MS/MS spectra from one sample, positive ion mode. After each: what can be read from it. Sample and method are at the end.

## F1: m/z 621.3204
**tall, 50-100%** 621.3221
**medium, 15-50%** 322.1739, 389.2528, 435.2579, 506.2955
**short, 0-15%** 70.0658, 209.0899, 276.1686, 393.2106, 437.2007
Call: C27H46N6NaO9+; most likely C27H46N6O9 as [M+Na]+. No structure assigned. (p = 0.95). tR 2.3 min.
Fragment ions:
- 621.3221: C27H46N6NaO9+ (precursor)
- 506.2955: C23H41N5NaO6+
- 70.0658: C4H8N+

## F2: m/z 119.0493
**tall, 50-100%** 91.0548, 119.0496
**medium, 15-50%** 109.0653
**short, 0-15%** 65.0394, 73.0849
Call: Composition C8H7O+; not identified further. (p = 1.00). tR 2.4 min.
Fragment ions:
- 119.0496: C8H7O+ (precursor)
- 91.0548: C7H7+ loss of CO
- 65.0394: C5H5+ loss of C3H2O

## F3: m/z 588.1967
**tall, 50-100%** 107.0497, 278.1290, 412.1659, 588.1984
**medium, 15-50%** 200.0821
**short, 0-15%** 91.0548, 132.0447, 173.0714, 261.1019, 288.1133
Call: C31H30N3O9+; most likely C31H29N3O9 as [M+H]+. No structure assigned. (p = 0.98). tR 2.5 min.
Fragment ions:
- 588.1984: C31H30N3O9+ (precursor)
- 412.1659: C25H22N3O3+
- 288.1133: C18H14N3O+
- 278.1290: C17H16N3O+
- 200.0821: C11H10N3O+
- 173.0714: C10H9N2O+
- 132.0447: C8H6NO+
- 107.0497: C7H7O+
- 91.0548: C7H7+
Ranked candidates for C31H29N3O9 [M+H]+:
- O=C(Cc1ccc(OC2OC(C(=O)O)C(O)C(O)C2O)cc1)Nc1ncc(-c2ccc(O)cc2)nc1Cc1ccccc1 (in silico): 0.17
- O=C(Cc1ccc(O)cc1)Nc1ncc(-c2ccc(OC3OC(C(=O)O)C(O)C(O)C3O)cc2)nc1Cc1ccccc1 (in silico): 0.08
- something else: 0.75

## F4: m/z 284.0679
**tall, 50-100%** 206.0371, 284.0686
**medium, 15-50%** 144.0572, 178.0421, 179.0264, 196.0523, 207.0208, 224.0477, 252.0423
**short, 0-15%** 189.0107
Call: Composition C17H11NNaO2+; not identified further. This ion alone may not settle the call. (p = 0.95). tR 2.5 min.
Fragment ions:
- 284.0686: C17H11NNaO2+ (precursor)
- 196.0523: C13H8O2+•
- 144.0572: C10H8O+•

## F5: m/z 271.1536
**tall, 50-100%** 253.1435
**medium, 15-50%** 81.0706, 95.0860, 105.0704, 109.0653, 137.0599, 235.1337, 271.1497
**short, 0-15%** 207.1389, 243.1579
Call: C14H23O5+; most likely C14H22O5 as [M+H]+. No structure assigned. (p = 0.88). tR 2.5 min.
Fragment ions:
- 253.1435: C14H21O4+ loss of H2O
- 235.1337: C14H19O3+ loss of 2 H2O
- 207.1389: C13H19O2+ loss of CH2O2 + H2O
- 137.0599: C8H9O2+
- 109.0653: C7H9O+
- 105.0704: C8H9+
- 95.0860: C7H11+
- 81.0706: C6H9+

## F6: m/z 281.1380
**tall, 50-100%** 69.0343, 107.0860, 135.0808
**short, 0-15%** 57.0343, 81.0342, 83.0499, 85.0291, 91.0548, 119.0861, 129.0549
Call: Composition C15H21O5+; not identified further. (p = 1.00). tR 2.5 min.
Fragment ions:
- 135.0808: C9H11O+
- 129.0549: C6H9O3+
- 119.0861: C9H11+
- 107.0860: C8H11+
- 91.0548: C7H7+
- 85.0291: C4H5O2+
- 83.0499: C5H7O+
- 81.0342: C5H5O+
- 69.0343: C4H5O+
- 57.0343: C3H5O+
Ranked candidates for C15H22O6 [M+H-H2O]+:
- Cc1ccc(C2OC(CO)C(O)C(C(O)CO)O2)cc1C: 0.27
- Cc1ccc(C2OCC(O)C(C(O)C(O)CO)O2)cc1C: 0.09
- Cc1ccc(C2OCC(O)C(C(O)C(O)CO)O2)c(C)c1: 0.07
- something else: 0.57

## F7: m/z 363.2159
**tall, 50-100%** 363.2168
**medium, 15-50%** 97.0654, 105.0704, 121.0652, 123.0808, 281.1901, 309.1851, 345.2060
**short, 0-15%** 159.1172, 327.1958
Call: C21H31O5+; most likely C21H30O5 as [M+H]+. No structure assigned. (p = 0.99). tR 2.6 min.
Fragment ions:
- 363.2168: C21H31O5+ (precursor)
- 327.1958: C21H27O3+ loss of 2 H2O
- 309.1851: C21H25O2+ loss of 3 H2O
- 281.1901: C20H25O+ loss of CH6O4
- 159.1172: C12H15+
- 123.0808: C8H11O+
- 121.0652: C8H9O+
- 105.0704: C8H9+
- 97.0654: C6H9O+
Ranked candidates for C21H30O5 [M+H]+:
- Hydrocortisone, CC12CCC(=O)C=C1CCC1C2C(O)CC2(C)C1CCC2(O)C(=O)CO: 0.13
- 6-Hydroxycorticosterone, CC12CCC(=O)C=C1C(O)CC1C2C(O)CC2(C)C(C(=O)CO)CCC12: 0.07
- CC12CCC(=O)C=C1CCC1C2C(O)CC2(C=O)C(C(O)CO)CCC12: 0.06
- CC12CCC(=O)C=C1CCC1C2C(O)CC2(C)C(C(=O)C(O)O)CCC12: 0.05
- something else: 0.69

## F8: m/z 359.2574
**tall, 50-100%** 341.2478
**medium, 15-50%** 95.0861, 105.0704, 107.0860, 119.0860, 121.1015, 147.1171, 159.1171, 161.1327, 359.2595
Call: Composition C23H35O3+; not identified further. (p = 1.00). tR 2.6 min.
Fragment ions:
- 359.2595: C23H35O3+ (precursor)
- 341.2478: C23H33O2+ loss of H2O
- 161.1327: C12H17+
- 159.1171: C12H15+
- 147.1171: C11H15+
- 121.1015: C9H13+
- 119.0860: C9H11+
- 107.0860: C8H11+
- 105.0704: C8H9+
- 95.0861: C7H11+

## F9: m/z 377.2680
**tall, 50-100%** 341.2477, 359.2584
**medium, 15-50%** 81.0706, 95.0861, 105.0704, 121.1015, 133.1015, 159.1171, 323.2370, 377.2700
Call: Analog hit: aphidicolin | CC1(CO)C(O)CCC2(C)C1CCC1CC3CC12CCC3(O)CO | [M+H-H2O]+ | delta +56.0262 | +C3H4O. (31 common, 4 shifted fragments) That gives C23H37O4+. The formula is firmer than the structure. tR 2.6 min.
Fragment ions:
- 377.2700: C23H37O4+ (precursor)
- 359.2584: C23H35O3+ loss of H2O
- 341.2477: C23H33O2+ loss of 2 H2O
- 323.2370: C23H31O+ loss of 3 H2O
- 159.1171: C12H15+
- 133.1015: C10H13+
- 121.1015: C9H13+
- 105.0704: C8H9+
- 95.0861: C7H11+
- 81.0706: C6H9+

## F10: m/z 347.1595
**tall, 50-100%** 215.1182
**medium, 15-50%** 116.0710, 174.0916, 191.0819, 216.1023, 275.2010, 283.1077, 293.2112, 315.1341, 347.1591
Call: Composition C18H23N2O5+; not identified further. (p = 0.99). tR 2.6 min.
Fragment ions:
- 347.1591: C18H23N2O5+ (precursor)
- 315.1341: C17H19N2O4+ loss of CH4O
- 216.1023: C13H14NO2+
- 215.1182: C13H15N2O+
- 191.0819: C10H11N2O2+
- 174.0916: C11H12NO+
- 116.0710: C5H10NO2+

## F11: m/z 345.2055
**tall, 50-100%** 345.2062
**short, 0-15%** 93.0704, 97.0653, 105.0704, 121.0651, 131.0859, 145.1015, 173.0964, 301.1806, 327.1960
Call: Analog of 11-Ketotestosterone (CC12CCC(=O)C=C1CCC1C2C(=O)CC2(C)C(O)CCC12); mass difference +42.0106, +C2H2O. (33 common, 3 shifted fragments) Ion C21H29O4+, neutral C21H28O4. The formula is firmer than the structure. May be an in-source fragment of F7. tR 2.6 min.
Fragment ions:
- 345.2062: C21H29O4+ (precursor)
- 301.1806: C19H25O3+ loss of C2H4O
- 173.0964: C12H13O+
- 145.1015: C11H13+
- 131.0859: C10H11+
- 121.0651: C8H9O+
- 105.0704: C8H9+
- 97.0653: C6H9O+
- 93.0704: C7H9+

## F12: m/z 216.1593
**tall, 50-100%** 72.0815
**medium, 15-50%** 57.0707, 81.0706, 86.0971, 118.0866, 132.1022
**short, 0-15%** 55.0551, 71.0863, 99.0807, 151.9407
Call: Level 3: related to the [M+H]+ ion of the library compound, CCCCCCCCC(=O)NC(CCC)C(=O)O, with -C3H6 (-42.0470 Da). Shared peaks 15, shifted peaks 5. Formula C11H21NO3, [M+H]+. Suggests C3H6 fewer (shorter chain). Treat the relationship as a lead only. tR 2.6 min.
Fragment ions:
- 132.1022: C6H14NO2+ loss of C5H8O
- 118.0866: C5H12NO2+ loss of C6H10O
- 99.0807: C6H11O+
- 86.0971: C5H12N+
- 81.0706: C6H9+
- 72.0815: C4H10N+
- 71.0863: C5H11+
- 57.0707: C4H9+
- 55.0551: C4H7+

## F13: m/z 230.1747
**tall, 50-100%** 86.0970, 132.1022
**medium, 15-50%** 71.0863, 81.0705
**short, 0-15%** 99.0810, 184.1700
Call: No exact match. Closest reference: Leu-C7:0, CCCCCCC(=O)NC(CC(C)C)C(=O)O ([M+H]+ 244.1907), shifted by -14.0157 (-CH2). 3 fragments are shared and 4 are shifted. So [M+H]+ of C12H23NO3. Reads as one CH2 fewer (demethylated form or lower homolog). tR 2.7 min.
Fragment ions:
- 184.1700: C11H22NO+ loss of CH2O2
- 132.1022: C6H14NO2+ loss of C6H10O
- 99.0810: C6H11O+
- 86.0970: C5H12N+
- 81.0705: C6H9+
- 71.0863: C5H11+

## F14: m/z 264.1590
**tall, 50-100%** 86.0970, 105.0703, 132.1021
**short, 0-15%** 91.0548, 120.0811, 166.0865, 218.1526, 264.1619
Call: C15H22NO3+; most likely C15H21NO3 as [M+H]+. No structure assigned. (p = 0.99). tR 2.7 min.
Fragment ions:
- 264.1619: C15H22NO3+ (precursor)
- 166.0865: C9H12NO2+ loss of C6H10O
- 132.1021: C6H14NO2+
- 120.0811: C8H10N+
- 105.0703: C8H9+
- 91.0548: C7H7+
- 86.0970: C5H12N+

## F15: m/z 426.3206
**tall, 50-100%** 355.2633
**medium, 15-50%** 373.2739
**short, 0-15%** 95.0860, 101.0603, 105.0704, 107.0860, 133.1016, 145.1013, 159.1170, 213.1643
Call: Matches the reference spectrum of cholic acid. Formula C24H40O5, ion [M+NH4]+, structure CC(CCC(=O)O)C1CCC2C3C(O)CC4CC(O)CCC4(C)C3CC(O)C12C. tR 2.7 min.
Fragment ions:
- 373.2739: C24H37O3+ loss of 2 H2O + NH3
- 355.2633: C24H35O2+ loss of H9NO3
- 213.1643: C16H21+
- 159.1170: C12H15+
- 145.1013: C11H13+
- 133.1016: C10H13+
- 107.0860: C8H11+
- 105.0704: C8H9+
- 101.0603: C5H9O2+
- 95.0860: C7H11+

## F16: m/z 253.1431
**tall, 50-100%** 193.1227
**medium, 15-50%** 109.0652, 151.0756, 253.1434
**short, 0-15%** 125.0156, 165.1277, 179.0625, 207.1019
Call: C14H21O4+; most likely C14H20O4 as [M+H]+. No structure assigned. (p = 0.95). tR 2.8 min.
Fragment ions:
- 253.1434: C14H21O4+ (precursor)
- 207.1019: C12H15O3+ loss of C2H6O
- 193.1227: C12H17O2+ loss of C2H4O2
- 165.1277: C11H17O+ loss of C3H4O3
- 151.0756: C9H11O2+
- 109.0652: C7H9O+

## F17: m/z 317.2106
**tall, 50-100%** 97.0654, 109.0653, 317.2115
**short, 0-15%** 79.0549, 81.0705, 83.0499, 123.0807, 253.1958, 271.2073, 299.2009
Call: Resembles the [M+H]+ spectrum of Testosterone propionate (CCC(=O)OC1CCC2C3CC=C4CC(=O)CCC4(C)C3CCC12C, m/z 345.2424); the precursor differs by -C2H4. 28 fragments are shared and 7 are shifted. Formula C20H28O3, [M+H]+. Treat the relationship as a lead only. tR 2.8 min.
Fragment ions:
- 317.2115: C20H29O3+ (precursor)
- 271.2073: C19H27O+ loss of CH2O2
- 253.1958: C19H25+ loss of CH2O2 + H2O
- 123.0807: C8H11O+
- 109.0653: C7H9O+
- 97.0654: C6H9O+
- 83.0499: C5H7O+
- 81.0705: C6H9+
- 79.0549: C6H7+

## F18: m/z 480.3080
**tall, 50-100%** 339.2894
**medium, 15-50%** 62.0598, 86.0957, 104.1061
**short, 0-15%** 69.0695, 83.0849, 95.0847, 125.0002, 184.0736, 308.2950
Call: Composition C23H47NO7P+; not identified further. (p = 1.00). tR 3.0 min.
Fragment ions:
- 339.2894: C21H39O3+
- 308.2950: C20H38NO+
- 184.0736: C5H15NO4P+
- 125.0002: C2H6O4P+
- 83.0849: C6H11+
- 69.0695: C5H9+
- 62.0598: C2H8NO+

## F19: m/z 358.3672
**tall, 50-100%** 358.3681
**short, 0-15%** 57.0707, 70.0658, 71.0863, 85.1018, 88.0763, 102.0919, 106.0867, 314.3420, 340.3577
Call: Composition C22H48NO2+; not identified further. (p = 1.00). tR 3.0 min.
Fragment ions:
- 358.3681: C22H48NO2+ (precursor)
- 340.3577: C22H46NO+ loss of H2O
- 314.3420: C20H44NO+ loss of C2H4O
- 85.1018: C6H13+
- 71.0863: C5H11+
- 57.0707: C4H9+

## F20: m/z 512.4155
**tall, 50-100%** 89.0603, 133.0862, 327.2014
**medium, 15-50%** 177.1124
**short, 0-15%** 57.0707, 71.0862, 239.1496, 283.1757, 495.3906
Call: Level 3: related to the [M+NH4]+ ion of Polidocanol, CCCCCCCCCCCCOCCOCCOCCOCCOCCOCCOCCOCCOCCO, with -C4H8O2 (-88.0524 Da). 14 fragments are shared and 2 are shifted. Likely C26H54O8, observed as [M+NH4]+. The scaffold is a hypothesis. tR 3.1 min.
Fragment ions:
- 495.3906: C26H55O8+ loss of NH3
- 327.2014: C14H31O8+
- 283.1757: C12H27O7+
- 239.1496: C10H23O6+
- 177.1124: C8H17O4+
- 133.0862: C6H13O3+
- 89.0603: C4H9O2+
- 71.0862: C5H11+
- 57.0707: C4H9+

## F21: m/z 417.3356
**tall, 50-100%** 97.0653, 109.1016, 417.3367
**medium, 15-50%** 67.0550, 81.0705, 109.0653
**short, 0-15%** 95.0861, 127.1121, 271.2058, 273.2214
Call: Level 3: related to the [M+H]+ ion of testosterone 4-methylvalerate, CC(C)CCC(=O)OC1CCC2C3CCC4=CC(=O)CCC4(C)C3CCC12C, with +C2H6 (+30.0470 Da). 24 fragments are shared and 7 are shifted. Ion C27H45O3+, neutral C27H44O3. The scaffold is a hypothesis. tR 3.1 min.
Fragment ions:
- 417.3367: C27H45O3+ (precursor)
- 127.1121: C8H15O+
- 109.1016: C8H13+
- 109.0653: C7H9O+
- 97.0653: C6H9O+
- 95.0861: C7H11+
- 81.0705: C6H9+
- 67.0550: C5H7+

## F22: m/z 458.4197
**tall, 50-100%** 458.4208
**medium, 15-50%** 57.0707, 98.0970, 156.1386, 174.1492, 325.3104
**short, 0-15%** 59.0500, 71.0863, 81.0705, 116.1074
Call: Composition C27H56NO4+; not identified further. (p = 0.97). tR 3.1 min.
Fragment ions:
- 458.4208: C27H56NO4+ (precursor)
- 325.3104: C21H41O2+
- 174.1492: C9H20NO2+
- 156.1386: C9H18NO+
- 116.1074: C6H14NO+
- 98.0970: C6H12N+
- 81.0705: C6H9+
- 71.0863: C5H11+
- 59.0500: C3H7O+
- 57.0707: C4H9+

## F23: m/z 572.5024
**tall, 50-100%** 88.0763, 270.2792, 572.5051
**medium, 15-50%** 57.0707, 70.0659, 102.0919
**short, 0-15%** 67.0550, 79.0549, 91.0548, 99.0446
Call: Formula only (level 4): ion C37H66NO3+; adduct uncertain. tR 3.4 min.
Fragment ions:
- 572.5051: C37H66NO3+ (precursor)
- 270.2792: C17H36NO+
- 102.0919: C5H12NO+
- 99.0446: C5H7O2+
- 91.0548: C7H7+
- 88.0763: C4H10NO+
- 79.0549: C6H7+
- 70.0659: C4H8N+
- 67.0550: C5H7+
- 57.0707: C4H9+

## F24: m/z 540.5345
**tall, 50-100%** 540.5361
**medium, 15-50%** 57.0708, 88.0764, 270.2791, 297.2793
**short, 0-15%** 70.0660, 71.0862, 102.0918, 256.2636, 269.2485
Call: Composition C34H70NO3+; not identified further. (p = 0.97). tR 3.8 min.
Fragment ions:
- 540.5361: C34H70NO3+ (precursor)
- 297.2793: C19H37O2+
- 269.2485: C17H33O2+
- 256.2636: C16H34NO+
- 102.0918: C5H12NO+
- 88.0764: C4H10NO+
- 71.0862: C5H11+
- 70.0660: C4H8N+
- 57.0708: C4H9+

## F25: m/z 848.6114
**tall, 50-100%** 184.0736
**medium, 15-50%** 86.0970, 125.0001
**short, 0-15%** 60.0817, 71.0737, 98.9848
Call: Composition C49H87NO8P+; not identified further. (p = 0.99). tR 4.1 min.
Fragment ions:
- 184.0736: C5H15NO4P+
- 125.0001: C2H6O4P+
- 98.9848: H4O4P+
- 86.0970: C5H12N+
- 60.0817: C3H10N+

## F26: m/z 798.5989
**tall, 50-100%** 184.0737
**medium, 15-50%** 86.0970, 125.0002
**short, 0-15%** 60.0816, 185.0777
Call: Ion formula probably C45H85NO8P+. tR 4.2 min.
Fragment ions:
- 184.0737: C5H15NO4P+
- 125.0002: C2H6O4P+
- 86.0970: C5H12N+
- 60.0816: C3H10N+

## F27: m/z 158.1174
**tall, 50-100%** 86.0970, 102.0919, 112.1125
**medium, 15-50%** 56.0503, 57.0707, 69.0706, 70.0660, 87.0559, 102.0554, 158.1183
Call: C8H16NO2+; most likely C8H15NO2 as [M+H]+. No structure assigned. (p = 0.91). tR 4.4 min.
Fragment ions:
- 158.1183: C8H16NO2+ (precursor)
- 112.1125: C7H14N+ loss of CH2O2
- 102.0919: C5H12NO+ loss of C3H4O
- 102.0554: C4H8NO2+ loss of C4H8
- 86.0970: C5H12N+ loss of C3H4O2
- 70.0660: C4H8N+ loss of C4H8O2
- 69.0706: C5H9+ loss of C3H7NO2
- 57.0707: C4H9+
- 56.0503: C3H6N+

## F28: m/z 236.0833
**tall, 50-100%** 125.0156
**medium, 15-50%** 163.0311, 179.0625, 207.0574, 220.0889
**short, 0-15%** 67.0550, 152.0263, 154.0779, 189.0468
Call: Composition C13H15ClNO+; not identified further. (p = 0.99). tR 5.3 min.
Fragment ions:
- 207.0574: C12H12ClO+ loss of CH3N
- 189.0468: C12H10Cl+ loss of CH5NO
- 179.0625: C11H12Cl+ loss of C2H3NO
- 163.0311: C10H8Cl+ loss of C3H7NO
- 152.0263: C8H7ClN+ loss of C5H8O
- 125.0156: C7H6Cl+
- 67.0550: C5H7+

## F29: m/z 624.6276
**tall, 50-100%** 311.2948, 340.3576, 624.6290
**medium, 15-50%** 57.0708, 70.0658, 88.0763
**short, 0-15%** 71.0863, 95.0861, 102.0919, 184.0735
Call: Composition C40H82NO3+; not identified further. (p = 0.99). tR 5.7 min.
Fragment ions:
- 624.6290: C40H82NO3+ (precursor)
- 340.3576: C22H46NO+
- 311.2948: C20H39O2+
- 102.0919: C5H12NO+
- 95.0861: C7H11+
- 88.0763: C4H10NO+
- 71.0863: C5H11+
- 70.0658: C4H8N+
- 57.0708: C4H9+
Ranked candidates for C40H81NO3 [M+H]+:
- 2-[2-hydroxyethyl(octadecyl)amino]ethyl octadecanoate, CCCCCCCCCCCCCCCCCCN(CCO)CCOC(=O)CCCCCCCCCCCCCCCCC: 0.48
- something else: 0.52

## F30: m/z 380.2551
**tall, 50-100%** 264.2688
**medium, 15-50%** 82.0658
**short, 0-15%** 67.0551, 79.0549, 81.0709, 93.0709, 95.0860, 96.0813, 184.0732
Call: [M+H]+ of SPBP 18:1;O2, C18H38NO5P; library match, given at the level the spectrum supports. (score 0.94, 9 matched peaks). tR 5.8 min.
Fragment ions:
- 96.0813: C6H10N+
- 95.0860: C7H11+
- 93.0709: C7H9+
- 82.0658: C5H8N+
- 81.0709: C6H9+
- 79.0549: C6H7+
- 67.0551: C5H7+

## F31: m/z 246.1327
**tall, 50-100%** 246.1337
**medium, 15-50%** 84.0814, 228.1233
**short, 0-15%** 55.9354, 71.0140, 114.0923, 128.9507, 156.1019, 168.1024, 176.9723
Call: Composition C11H20NO5+; not identified further. (p = 0.99). tR 5.9 min.
Fragment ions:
- 246.1337: C11H20NO5+ (precursor)
- 228.1233: C11H18NO4+ loss of H2O
- 168.1024: C9H14NO2+ loss of C2H6O3
- 156.1019: C8H14NO2+ loss of C3H6O3
- 114.0923: C6H12NO+
- 84.0814: C5H10N+
- 71.0140: C3H3O2+

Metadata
Species: Mus musculus
MS platform: Q Exactive Plus
Preparation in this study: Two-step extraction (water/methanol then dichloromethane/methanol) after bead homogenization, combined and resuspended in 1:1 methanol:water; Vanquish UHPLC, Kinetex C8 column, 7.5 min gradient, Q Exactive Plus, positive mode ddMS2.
This injection: latitude and longitude as deposited: 35.19 N, 97.44 W; extract: methanol-water then dichloromethane-methanol; method: C8 reverse phase, positive polarity, ddMS2, Q Exactive Plus; treatment: uninfected control; health: healthy; material: plasma
Title: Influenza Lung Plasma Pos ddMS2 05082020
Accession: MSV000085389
